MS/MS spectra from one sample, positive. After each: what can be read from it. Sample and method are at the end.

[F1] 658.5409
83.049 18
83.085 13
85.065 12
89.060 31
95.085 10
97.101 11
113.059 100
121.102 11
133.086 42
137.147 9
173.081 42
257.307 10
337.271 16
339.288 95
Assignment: Peaks explained: 339.288 C21H39O3+, 173.081 C8H13O4+, 113.059 C6H9O2+. Likely formula C41H68O5 ([M+NH4]+, ion C41H72NO5+). Class: Glycerolipids. It comes off at 858 s. Collision energy 30.

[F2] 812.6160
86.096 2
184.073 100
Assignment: Lipid PC 38:3 (C46H86NO8P, [M+H]+); chains and positions are not fixed. It comes off at 859 s. Collision energy 30.

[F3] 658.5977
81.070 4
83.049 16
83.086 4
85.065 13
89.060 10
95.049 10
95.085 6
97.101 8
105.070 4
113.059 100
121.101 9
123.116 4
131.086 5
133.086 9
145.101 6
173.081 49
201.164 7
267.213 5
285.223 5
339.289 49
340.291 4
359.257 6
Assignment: Fragment formulas: 339.289 C21H39O3+, 173.081 C8H13O4+, 113.059 C6H9O2+. C39H80NO6+ fits the precursor and fragments; [M+NH4]+ of C39H76O6. Structure not assigned. It comes off at 859 s. Collision energy 30.

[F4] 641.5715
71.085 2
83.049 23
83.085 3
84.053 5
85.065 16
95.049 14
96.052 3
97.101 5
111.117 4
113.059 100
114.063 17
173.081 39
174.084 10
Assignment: Fragments: 173.081 C8H13O4+, 113.059 C6H9O2+, 97.101 C7H13+, 95.049 C6H7O+, 85.065 C5H9O+, 83.049 C5H7O+. Tentative composition C39H77O6+. It comes off at 859 s. Collision energy 30.

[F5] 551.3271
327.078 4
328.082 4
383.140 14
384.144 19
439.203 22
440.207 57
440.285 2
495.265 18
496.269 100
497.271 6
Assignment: No confident match or formula. It comes off at 857 s. Collision energy 30.

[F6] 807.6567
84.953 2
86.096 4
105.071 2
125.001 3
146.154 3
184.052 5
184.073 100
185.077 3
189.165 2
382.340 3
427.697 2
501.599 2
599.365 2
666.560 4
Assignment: Ion formula C44H92N2O8P+; adduct and structure open. Class: Glycerophospholipids. It comes off at 856 s. Collision energy 30.

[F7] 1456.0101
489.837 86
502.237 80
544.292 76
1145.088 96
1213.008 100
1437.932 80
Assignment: No confident match or formula. It comes off at 858 s. Collision energy 30.

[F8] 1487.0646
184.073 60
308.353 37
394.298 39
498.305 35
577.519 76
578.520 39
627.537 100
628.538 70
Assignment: Unknown. It comes off at 855 s. Collision energy 30.

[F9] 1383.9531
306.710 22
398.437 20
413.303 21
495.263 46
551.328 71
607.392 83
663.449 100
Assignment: Unknown. It comes off at 856 s. Collision energy 30.

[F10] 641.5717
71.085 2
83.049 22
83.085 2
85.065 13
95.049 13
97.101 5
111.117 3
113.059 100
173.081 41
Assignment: Fragments: 173.081 C8H13O4+, 113.059 C6H9O2+, 83.049 C5H7O+. Tentative composition C39H77O6+. It comes off at 858 s. Collision energy 30.

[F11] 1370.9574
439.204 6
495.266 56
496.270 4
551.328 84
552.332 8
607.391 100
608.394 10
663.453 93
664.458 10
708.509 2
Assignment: No confident match or formula. It comes off at 856 s. Collision energy 30.

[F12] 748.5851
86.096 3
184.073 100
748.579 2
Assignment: Likely formula C41H82NO8P ([M+H]+, ion C41H83NO8P+). Class: Glycerophospholipids. It comes off at 861 s. Collision energy 30.

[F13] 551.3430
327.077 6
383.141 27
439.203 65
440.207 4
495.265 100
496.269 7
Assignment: No annotation. It comes off at 855 s. Collision energy 30.

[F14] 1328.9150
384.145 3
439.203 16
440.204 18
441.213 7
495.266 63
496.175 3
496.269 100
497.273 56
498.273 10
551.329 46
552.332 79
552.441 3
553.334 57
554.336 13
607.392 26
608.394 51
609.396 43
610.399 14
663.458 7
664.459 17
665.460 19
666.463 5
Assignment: No annotation. It comes off at 855 s. Collision energy 30.

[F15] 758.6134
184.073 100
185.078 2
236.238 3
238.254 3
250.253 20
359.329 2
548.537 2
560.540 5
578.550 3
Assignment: Unassigned. It comes off at 859 s. Collision energy 30.

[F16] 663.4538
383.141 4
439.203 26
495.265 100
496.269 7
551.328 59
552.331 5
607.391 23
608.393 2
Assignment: Assigned ions: 607.391 C38H56O4P+, 551.328 C34H48O4P+, 495.265 C30H40O4P+, 439.203 C26H32O4P+, 383.141 C22H24O4P+. Neutral formula C42H63O4P ([M+H]+); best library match Tris(2,4-di-tert-butylphenyl)phosphate, SMILES CC(C)(C)c1ccc(OP(=O)(Oc2ccc(C(C)(C)C)cc2C(C)(C)C)Oc2ccc(C(C)(C)C)cc2C(C)(C)C)c(C(C)(C)C)c1. Stereochemistry is not determined. (Organic phosphoric acids and derivatives). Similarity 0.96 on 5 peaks. It comes off at 860 s. Collision energy 30.

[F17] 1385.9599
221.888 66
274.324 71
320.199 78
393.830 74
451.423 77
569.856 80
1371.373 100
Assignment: Unassigned. It comes off at 860 s. Collision energy 30.

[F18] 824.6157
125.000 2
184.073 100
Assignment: Likely formula C47H86NO8P ([M+H]+, ion C47H87NO8P+). Class: Glycerophospholipids. It comes off at 856 s. Collision energy 30.

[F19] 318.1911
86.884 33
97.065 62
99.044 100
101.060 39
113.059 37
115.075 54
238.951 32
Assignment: Tentative composition C15H28NO6+. It comes off at 861 s. Collision energy 30.

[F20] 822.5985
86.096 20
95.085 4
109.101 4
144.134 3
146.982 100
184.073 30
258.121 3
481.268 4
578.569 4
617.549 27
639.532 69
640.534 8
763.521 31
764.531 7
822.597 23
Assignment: Tentative composition C45H86NNaO8P+. It comes off at 861 s. Collision energy 30.

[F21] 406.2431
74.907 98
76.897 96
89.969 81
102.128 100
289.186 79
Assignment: No confident match or formula. It comes off at 858 s. Collision energy 30.

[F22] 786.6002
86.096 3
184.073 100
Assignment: [M+H]+ of PC 36:2, C44H84NO8P (rule-based lipid annotation). Only the total of carbons and double bonds is known. It comes off at 859 s. Collision energy 30.

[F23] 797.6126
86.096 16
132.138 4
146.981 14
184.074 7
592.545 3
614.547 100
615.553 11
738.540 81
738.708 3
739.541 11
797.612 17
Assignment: Likely formula C43H87N2O7P ([M+Na]+, ion C43H87N2NaO7P+). It comes off at 858 s. Collision energy 30.

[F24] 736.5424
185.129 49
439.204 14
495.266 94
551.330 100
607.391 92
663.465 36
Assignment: Unknown. It comes off at 857 s. Collision energy 30.

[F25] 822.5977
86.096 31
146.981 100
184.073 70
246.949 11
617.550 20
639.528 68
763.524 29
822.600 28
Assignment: Tentative composition C45H86NNaO8P+. It comes off at 855 s. Collision energy 30.

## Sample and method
MS platform: Thermo Orbitrap ID-X Tribrid
This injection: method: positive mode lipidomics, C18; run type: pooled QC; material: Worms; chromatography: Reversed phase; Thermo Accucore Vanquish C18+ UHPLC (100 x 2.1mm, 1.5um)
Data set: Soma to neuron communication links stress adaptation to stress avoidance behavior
